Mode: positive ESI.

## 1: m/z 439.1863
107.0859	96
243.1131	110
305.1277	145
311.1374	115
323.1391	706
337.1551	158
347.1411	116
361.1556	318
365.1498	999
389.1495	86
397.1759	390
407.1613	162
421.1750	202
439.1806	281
C24H27N2O6+; most likely C24H26N2O6 as [M+H]+. No structure assigned. Observed at 509 s.
Annotated peaks: 407.1613 C23H23N2O5+ (loss of CH4O); 365.1498 C21H21N2O4+ (loss of C3H6O2); 361.1556 C22H21N2O3+ (loss of C2H6O3); 347.1411 C21H19N2O3+ (loss of C3H8O3); 337.1551 C20H21N2O3+ (loss of C4H6O3); 311.1374 C15H21NO6+•; 305.1277 C16H19NO5+•; 243.1131 C14H15N2O2+ (loss of C10H12O4); 107.0859 C8H11+

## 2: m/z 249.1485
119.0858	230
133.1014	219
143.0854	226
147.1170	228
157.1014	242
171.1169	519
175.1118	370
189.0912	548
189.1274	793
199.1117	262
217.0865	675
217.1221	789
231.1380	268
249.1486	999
The ion is C15H21O3+. Observed at 511 s.
Annotated peaks: 249.1486 C15H21O3+ precursor; 231.1380 C15H19O2+ (loss of H2O); 199.1117 C14H15O+ (loss of CH6O2); 189.1274 C13H17O+ (loss of C2H4O2); 189.0912 C12H13O2+ (loss of C3H8O); 175.1118 C12H15O+ (loss of C3H6O2); 171.1169 C13H15+ (loss of C2H6O3); 157.1014 C12H13+ (loss of C3H8O3); 147.1170 C11H15+ (loss of C4H6O3); 143.0854 C11H11+ (loss of C4H10O3); 119.0858 C9H11+ (loss of C6H10O3)

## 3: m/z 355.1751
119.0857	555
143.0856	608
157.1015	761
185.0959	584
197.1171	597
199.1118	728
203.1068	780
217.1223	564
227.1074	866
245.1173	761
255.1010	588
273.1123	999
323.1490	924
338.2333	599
C18H27O7+; most likely C18H26O7 as [M+H]+. No structure assigned. Observed at 513 s.
Annotated peaks: 273.1123 C16H17O4+ (loss of C2H10O3); 245.1173 C15H17O3+ (loss of C3H10O4); 227.1074 C15H15O2+ (loss of C3H12O5); 217.1223 C14H17O2+ (loss of C4H10O5); 203.1068 C13H15O2+ (loss of C5H12O5); 197.1171 C11H17O3+ (loss of C7H10O4); 185.0959 C13H13O+ (loss of C5H14O6); 157.1015 C12H13+ (loss of C6H14O7); 143.0856 C11H11+; 119.0857 C9H11+

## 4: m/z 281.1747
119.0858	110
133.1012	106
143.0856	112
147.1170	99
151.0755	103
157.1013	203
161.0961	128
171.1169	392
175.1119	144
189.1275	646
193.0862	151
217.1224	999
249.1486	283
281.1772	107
C16H25O4+; most likely C16H24O4 as [M+H]+. No structure assigned. Observed at 511 s.
Annotated peaks: 281.1772 C16H25O4+ precursor; 249.1486 C15H21O3+ (loss of CH4O); 217.1224 C14H17O2+ (loss of C2H8O2); 193.0862 C11H13O3+ (loss of C5H12O); 189.1275 C13H17O+ (loss of C3H8O3); 175.1119 C12H15O+ (loss of C4H10O3); 171.1169 C13H15+ (loss of C3H10O4); 161.0961 C11H13O+ (loss of C5H12O3); 151.0755 C9H11O2+ (loss of C7H14O2); 147.1170 C11H15+ (loss of C5H10O4); 143.0856 C11H11+ (loss of C5H14O4); 119.0858 C9H11+ (loss of C7H14O4)

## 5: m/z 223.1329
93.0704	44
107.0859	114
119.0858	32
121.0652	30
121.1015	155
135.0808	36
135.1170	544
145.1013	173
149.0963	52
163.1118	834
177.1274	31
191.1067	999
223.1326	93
C13H19O3+; most likely C13H18O3 as [M+H]+. No structure assigned. Observed at 507 s.
Annotated peaks: 223.1326 C13H19O3+ precursor; 191.1067 C12H15O2+ (loss of CH4O); 163.1118 C11H15O+ (loss of C2H4O2); 149.0963 C10H13O+ (loss of C3H6O2); 135.1170 C10H15+ (loss of C3H4O3); 107.0859 C8H11+ (loss of C5H8O3); 93.0704 C7H9+ (loss of C6H10O3)

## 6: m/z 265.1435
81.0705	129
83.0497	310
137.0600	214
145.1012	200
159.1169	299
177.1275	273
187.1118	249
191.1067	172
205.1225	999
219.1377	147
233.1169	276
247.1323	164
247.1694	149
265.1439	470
The ion is C15H21O4+. Observed at 519 s.
Annotated peaks: 265.1439 C15H21O4+ precursor; 205.1225 C13H17O2+ (loss of C2H4O2); 191.1067 C12H15O2+ (loss of C3H6O2); 187.1118 C13H15O+ (loss of C2H6O3); 177.1275 C12H17O+ (loss of C3H4O3); 159.1169 C12H15+ (loss of C3H6O4); 137.0600 C8H9O2+ (loss of C7H12O2); 83.0497 C5H7O+ (loss of C10H14O3); 81.0705 C6H9+ (loss of C9H12O4)

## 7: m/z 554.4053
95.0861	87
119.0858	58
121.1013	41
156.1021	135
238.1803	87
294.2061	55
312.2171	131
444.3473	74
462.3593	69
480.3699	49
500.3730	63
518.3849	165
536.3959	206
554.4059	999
C31H56NO7+; most likely C31H55NO7 as [M+H]+. No structure assigned. Observed at 505 s.
Annotated peaks: 554.4059 C31H56NO7+ precursor; 536.3959 C31H54NO6+ (loss of H2O); 518.3849 C31H52NO5+ (loss of 2 H2O); 480.3699 C28H50NO5+ (loss of C3H6O2); 462.3593 C28H48NO4+ (loss of C3H8O3); 312.2171 C17H30NO4+; 238.1803 C14H24NO2+; 156.1021 C8H14NO2+; 119.0858 C9H11+; 95.0861 C7H11+

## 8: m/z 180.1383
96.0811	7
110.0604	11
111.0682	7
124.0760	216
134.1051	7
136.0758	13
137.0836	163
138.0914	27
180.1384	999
The ion is C11H18NO+. Observed at 522 s.
Annotated peaks: 180.1384 C11H18NO+ precursor; 138.0914 C8H12NO+ (loss of C3H6); 137.0836 C8H11NO+•; 136.0758 C8H10NO+ (loss of C3H8); 124.0760 C7H10NO+ (loss of C4H8); 110.0604 C6H8NO+ (loss of C5H10)

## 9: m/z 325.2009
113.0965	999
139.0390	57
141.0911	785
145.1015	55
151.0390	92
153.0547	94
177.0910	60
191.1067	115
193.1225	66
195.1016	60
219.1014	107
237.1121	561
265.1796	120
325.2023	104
The ion is C18H29O5+. Observed at 514 s.
Annotated peaks: 325.2023 C18H29O5+ precursor; 237.1121 C13H17O4+ (loss of C5H12O); 195.1016 C11H15O3+ (loss of C7H14O2); 193.1225 C12H17O2+ (loss of C6H12O3); 191.1067 C12H15O2+ (loss of C6H14O3); 177.0910 C11H13O2+ (loss of C7H16O3); 153.0547 C8H9O3+ (loss of C10H20O2); 151.0390 C8H7O3+ (loss of C10H22O2); 141.0911 C8H13O2+ (loss of C10H16O3); 139.0390 C7H7O3+ (loss of C11H22O2); 113.0965 C7H13O+

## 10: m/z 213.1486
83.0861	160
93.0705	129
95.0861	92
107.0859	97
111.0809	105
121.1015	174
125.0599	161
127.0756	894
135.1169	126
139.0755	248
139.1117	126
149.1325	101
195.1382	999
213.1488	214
C12H21O3+; most likely C12H20O3 as [M+H]+. No structure assigned. Observed at 522 s.
Annotated peaks: 213.1488 C12H21O3+ precursor; 195.1382 C12H19O2+ (loss of H2O); 149.1325 C11H17+ (loss of CH2O2 + H2O); 139.1117 C9H15O+ (loss of C3H6O2); 139.0755 C8H11O2+ (loss of C4H10O); 135.1169 C10H15+ (loss of C2H6O3); 127.0756 C7H11O2+ (loss of C5H10O); 125.0599 C7H9O2+ (loss of C5H12O); 111.0809 C7H11O+ (loss of C5H10O2); 107.0859 C8H11+ (loss of C4H10O3); 95.0861 C7H11+ (loss of C5H10O3); 93.0705 C7H9+ (loss of C5H12O3); 83.0861 C6H11+ (loss of C6H10O3)

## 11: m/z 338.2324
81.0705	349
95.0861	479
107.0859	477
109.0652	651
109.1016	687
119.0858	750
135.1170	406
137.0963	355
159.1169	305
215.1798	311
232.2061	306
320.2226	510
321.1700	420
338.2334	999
The ion is C19H32NO4+. Observed at 514 s.
Annotated peaks: 338.2334 C19H32NO4+ precursor; 320.2226 C19H30NO3+ (loss of H2O); 232.2061 C16H26N+ (loss of C3H6O4); 215.1798 C16H23+ (loss of C3H9NO4); 159.1169 C12H15+ (loss of C7H17NO4); 137.0963 C9H13O+; 135.1170 C10H15+; 119.0858 C9H11+; 109.1016 C8H13+; 109.0652 C7H9O+; 107.0859 C8H11+; 95.0861 C7H11+; 81.0705 C6H9+

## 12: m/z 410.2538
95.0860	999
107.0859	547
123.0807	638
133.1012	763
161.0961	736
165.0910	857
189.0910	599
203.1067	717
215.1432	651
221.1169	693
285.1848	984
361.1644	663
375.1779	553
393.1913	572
The ion is C22H36NO6+. Observed at 510 s.
Annotated peaks: 215.1432 C15H19O+ (loss of C7H17NO5); 203.1067 C13H15O2+; 189.0910 C12H13O2+; 165.0910 C10H13O2+; 161.0961 C11H13O+; 123.0807 C8H11O+; 107.0859 C8H11+; 95.0860 C7H11+

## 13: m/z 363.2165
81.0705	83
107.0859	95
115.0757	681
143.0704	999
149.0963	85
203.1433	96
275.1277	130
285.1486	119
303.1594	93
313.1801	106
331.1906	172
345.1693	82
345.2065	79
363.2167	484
The ion is C21H31O5+. Observed at 512 s.
Annotated peaks: 363.2167 C21H31O5+ precursor; 345.2065 C21H29O4+ (loss of H2O); 331.1906 C20H27O4+ (loss of CH4O); 313.1801 C20H25O3+ (loss of CH6O2); 303.1594 C18H23O4+ (loss of C3H8O); 285.1486 C18H21O3+ (loss of C3H10O2); 203.1433 C14H19O+ (loss of C7H12O4); 149.0963 C10H13O+; 143.0704 C7H11O3+; 115.0757 C6H11O2+; 107.0859 C8H11+; 81.0705 C6H9+

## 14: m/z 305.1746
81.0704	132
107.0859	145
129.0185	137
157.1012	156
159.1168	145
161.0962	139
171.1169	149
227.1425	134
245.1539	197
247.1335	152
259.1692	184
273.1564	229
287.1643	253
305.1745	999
The ion is C18H25O4+. Observed at 513 s.
Annotated peaks: 305.1745 C18H25O4+ precursor; 287.1643 C18H23O3+ (loss of H2O); 247.1335 C15H19O3+ (loss of C3H6O); 245.1539 C16H21O2+ (loss of C2H4O2); 171.1169 C13H15+ (loss of C5H10O4); 161.0962 C11H13O+ (loss of C7H12O3); 159.1168 C12H15+ (loss of C6H10O4); 157.1012 C12H13+ (loss of C6H12O4); 129.0185 C5H5O4+ (loss of C13H20); 107.0859 C8H11+ (loss of C10H14O4); 81.0704 C6H9+

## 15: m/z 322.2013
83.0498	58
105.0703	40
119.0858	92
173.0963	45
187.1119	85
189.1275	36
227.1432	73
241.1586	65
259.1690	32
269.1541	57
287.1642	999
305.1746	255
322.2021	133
C18H28NO4+; most likely C18H24O4 as [M+NH4]+. No structure assigned. Observed at 508 s.
Possible structures for C18H24O4 [M+NH4]+ (probability): 14% CC1=CC(=O)C(C)(CCC(=O)O)C2C3CC4CC12CC4(C)O3; 13% CC(C=CC1(O)C(C)=C(C2CC2)C(=O)CC1(C)C)=CC(=O)O; 6% C=CCC1=C(C)C(O)(C=CC(C)=CC(=O)O)C(C)(C)CC1=O; 6% CC12CCC34CC3(CC(=O)O)C(=O)CCC4C1(C)CCC2=O; 61% other
Annotated peaks: 322.2021 C18H28NO4+ precursor; 287.1642 C18H23O3+ (loss of H2O + NH3); 269.1541 C18H21O2+ (loss of 2 H2O + NH3); 241.1586 C17H21O+ (loss of CH7NO3); 227.1432 C16H19O+ (loss of C2H9NO3); 187.1119 C13H15O+ (loss of C5H13NO3); 173.0963 C12H13O+ (loss of C6H15NO3); 119.0858 C9H11+; 83.0498 C5H7O+

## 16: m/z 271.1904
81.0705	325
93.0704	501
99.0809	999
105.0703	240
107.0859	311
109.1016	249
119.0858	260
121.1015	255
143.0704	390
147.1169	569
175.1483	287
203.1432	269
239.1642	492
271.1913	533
C15H27O4+; most likely C15H26O4 as [M+H]+. No structure assigned. Observed at 521 s.
Annotated peaks: 271.1913 C15H27O4+ precursor; 239.1642 C14H23O3+ (loss of CH4O); 203.1432 C14H19O+ (loss of CH8O3); 175.1483 C13H19+ (loss of C2H8O4); 147.1169 C11H15+ (loss of C4H12O4); 143.0704 C7H11O3+ (loss of C8H16O); 119.0858 C9H11+ (loss of C6H16O4); 109.1016 C8H13+ (loss of C7H14O4); 107.0859 C8H11+ (loss of C7H16O4); 105.0703 C8H9+ (loss of C7H18O4); 99.0809 C6H11O+ (loss of C9H16O3); 93.0704 C7H9+ (loss of C8H18O4); 81.0705 C6H9+ (loss of C9H18O4)

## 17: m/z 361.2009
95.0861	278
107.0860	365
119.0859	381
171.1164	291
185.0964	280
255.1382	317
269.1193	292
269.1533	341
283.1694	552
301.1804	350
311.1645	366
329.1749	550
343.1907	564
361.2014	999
The ion is C21H29O5+. Observed at 524 s.
Annotated peaks: 361.2014 C21H29O5+ precursor; 343.1907 C21H27O4+ (loss of H2O); 329.1749 C20H25O4+ (loss of CH4O); 311.1645 C20H23O3+ (loss of CH6O2); 301.1804 C19H25O3+ (loss of C2H4O2); 283.1694 C19H23O2+ (loss of C2H6O3); 255.1382 C17H19O2+ (loss of C4H10O3); 185.0964 C13H13O+ (loss of C8H16O4); 119.0859 C9H11+; 107.0860 C8H11+; 95.0861 C7H11+

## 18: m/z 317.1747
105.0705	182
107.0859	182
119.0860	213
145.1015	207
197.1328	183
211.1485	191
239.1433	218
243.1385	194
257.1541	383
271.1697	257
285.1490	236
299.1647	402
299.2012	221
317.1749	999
The ion is C19H25O4+. Observed at 521 s.
Annotated peaks: 317.1749 C19H25O4+ precursor; 299.1647 C19H23O3+ (loss of H2O); 285.1490 C18H21O3+ (loss of CH4O); 271.1697 C18H23O2+ (loss of CH2O2); 257.1541 C17H21O2+ (loss of C2H4O2); 243.1385 C16H19O2+ (loss of C3H6O2); 239.1433 C17H19O+ (loss of C2H6O3); 211.1485 C16H19+ (loss of C3H6O4); 197.1328 C15H17+ (loss of C4H8O4); 119.0860 C9H11+ (loss of C10H14O4); 107.0859 C8H11+; 105.0705 C8H9+

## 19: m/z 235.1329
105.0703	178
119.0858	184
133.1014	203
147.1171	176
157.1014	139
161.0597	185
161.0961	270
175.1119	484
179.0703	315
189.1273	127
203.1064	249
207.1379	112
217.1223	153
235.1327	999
The ion is C14H19O3+. Observed at 505 s.
Annotated peaks: 235.1327 C14H19O3+ precursor; 217.1223 C14H17O2+ (loss of H2O); 207.1379 C13H19O2+ (loss of CO); 203.1064 C13H15O2+ (loss of CH4O); 189.1273 C13H17O+ (loss of CH2O2); 179.0703 C10H11O3+ (loss of C4H8); 175.1119 C12H15O+ (loss of C2H4O2); 161.0961 C11H13O+ (loss of C3H6O2); 161.0597 C10H9O2+ (loss of C4H10O); 157.1014 C12H13+ (loss of C2H6O3); 147.1171 C11H15+ (loss of C3H4O3); 119.0858 C9H11+ (loss of C5H8O3); 105.0703 C8H9+ (loss of C6H10O3)

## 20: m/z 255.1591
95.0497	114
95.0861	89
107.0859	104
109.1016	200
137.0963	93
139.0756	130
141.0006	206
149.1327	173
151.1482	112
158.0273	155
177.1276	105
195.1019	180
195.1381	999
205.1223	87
C14H23O4+; most likely C14H22O4 as [M+H]+. No structure assigned. Observed at 506 s.
Annotated peaks: 205.1223 C13H17O2+ (loss of CH6O2); 195.1381 C12H19O2+ (loss of C2H4O2); 195.1019 C11H15O3+ (loss of C3H8O); 177.1276 C12H17O+ (loss of C2H6O3); 151.1482 C11H19+ (loss of C3H4O4); 149.1327 C11H17+ (loss of C3H6O4); 139.0756 C8H11O2+ (loss of C6H12O2); 137.0963 C9H13O+ (loss of C5H10O3); 109.1016 C8H13+ (loss of C6H10O4); 107.0859 C8H11+ (loss of C6H12O4); 95.0861 C7H11+ (loss of C7H12O4); 95.0497 C6H7O+ (loss of C8H16O3)

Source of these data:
Source given for the study: environmental samples
Acquired on: Q Exactive
Sample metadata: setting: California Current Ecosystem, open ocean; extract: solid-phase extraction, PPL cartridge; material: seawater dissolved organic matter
Dataset: Student Cruise 2020 California Current Ecosystem
Keywords: DOM, Ocean, CCE
